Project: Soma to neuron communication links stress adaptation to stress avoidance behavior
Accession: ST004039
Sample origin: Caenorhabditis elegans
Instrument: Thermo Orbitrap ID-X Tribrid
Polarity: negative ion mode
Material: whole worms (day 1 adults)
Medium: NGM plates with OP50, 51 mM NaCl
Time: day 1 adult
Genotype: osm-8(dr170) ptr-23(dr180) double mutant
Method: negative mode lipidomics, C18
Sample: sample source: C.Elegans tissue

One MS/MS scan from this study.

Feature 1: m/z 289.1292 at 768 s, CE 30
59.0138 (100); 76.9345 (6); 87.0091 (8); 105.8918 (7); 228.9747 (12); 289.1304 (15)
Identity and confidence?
Peaks explained: 87.0091 C3H3O3-, 59.0138 C2H3O2-. Composition C13H21O7-; not identified further. Confidence 0.92.
